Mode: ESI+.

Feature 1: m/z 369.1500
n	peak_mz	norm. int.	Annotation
1	84.0810	3
2	85.0285	7	C4H5O2+
3	93.0700	3
4	107.0856	2
5	145.1014	2
6	163.0003	3
7	167.0703	3
8	181.0109	4	C6H6NaO5+
9	191.1068	3
10	193.1200	100	C10H18NaO2+
11	194.1232	5
12	199.0213	16	C6H8NaO6+
13	217.0321	4
14	369.1523	71	C16H26NaO8+ precursor
Annotation: Ion C16H26NaO8+, likely [M+Na]+ of C16H26O8; structure open. Retention time: 2.9 min.

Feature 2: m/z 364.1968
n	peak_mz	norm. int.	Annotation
1	69.0702	9	C5H9+
2	81.0701	17	C6H9+
3	84.0809	10
4	85.0285	7	C4H5O2+
5	93.0700	100	C7H9+
6	95.0856	13	C7H11+
7	107.0856	51	C8H11+
8	109.1012	12	C8H13+
9	123.0805	7	C8H11O+
10	135.1168	88	C10H15+
11	137.1325	7	C10H17+
12	141.0182	12	C6H5O4+
13	153.1274	10	C10H17O+
14	219.0874	8	C9H15O6+
Annotation: Ion formula C16H30NO8+; adduct and structure open. Retention time: 3.0 min.

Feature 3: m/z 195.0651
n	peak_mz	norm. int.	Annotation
1	81.0700	10	C6H9+
2	93.0699	7	C7H9+
3	95.0855	4
4	107.0855	5	C8H11+ (loss of C2O4)
5	121.0647	2
6	121.1011	3
7	135.0804	24
8	135.1167	16
9	149.0234	100	C8H5O3+ (loss of C2H6O)
10	149.0961	19
11	149.1323	3
12	150.0267	4
13	177.0546	3
14	177.1274	4
Annotation: Ion formula C10H11O4+; adduct and structure open. Retention time: 3.0 min.

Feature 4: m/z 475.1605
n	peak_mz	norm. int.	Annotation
1	85.0285	13	C4H5O2+
2	107.0492	59	C7H7O+
3	133.0648	100	C9H9O+
4	134.0681	4
5	145.0648	8	C10H9O+
6	149.0598	10	C9H9O2+
7	159.0806	4	C11H11O+
8	167.0703	6	C9H11O3+
9	235.1119	4
10	245.0961	7	C18H13O+
11	263.1065	27	C18H15O2+
12	281.1168	45	C18H17O3+
13	282.1199	3
14	299.1271	35	C18H19O4+
Annotation: Ion C24H27O10+, likely [M+H]+ of C24H26O10; structure open. Likely class: Lignan glycosides. Retention time: 3.0 min.
Possible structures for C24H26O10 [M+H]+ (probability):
  Enterolactone 3''-glucuronide, O=C1OCC(Cc2cccc(OC3OC(C(=O)O)C(O)C(O)C3O)c2)C1Cc1cccc(O)c1, p=36%
  Enterolactone 3'-glucuronide, O=C1OCC(Cc2cccc(O)c2)C1Cc1cccc(OC2OC(C(=O)O)C(O)C(O)C2O)c1, p=32%
  something else, p=32%

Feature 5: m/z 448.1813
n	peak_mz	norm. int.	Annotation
1	95.0855	4	C7H11+
2	135.0804	6	C9H11O+
3	137.0598	6	C8H9O2+
4	145.1012	5	C11H13+
5	159.1169	5	C12H15+
6	161.1326	12	C12H17+
7	177.0910	5	C11H13O2+
8	191.1067	6	C12H15O2+
9	195.1016	100	C11H15O3+
10	196.1050	4
11	201.1637	12	C15H21+
12	219.1744	8	C15H23O+
13	237.1122	63	C13H17O4+
14	255.1226	22	C13H19O5+
Annotation: Ion C19H30NO11+; neutral C19H26O11, RDBE 7; structure open. Retention time: 3.0 min.

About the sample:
Species: Homo sapiens
MS platform: Q Exactive
Preparation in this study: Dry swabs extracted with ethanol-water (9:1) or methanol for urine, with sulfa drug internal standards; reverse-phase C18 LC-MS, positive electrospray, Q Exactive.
Material: urine
Extract: methanol
Clinical group: healthy
Method: C18 positive ESI, Q Exactive
Dataset: Amerindians UrbanizationGradient
Keywords: feces, urine, skin, urban
Accession: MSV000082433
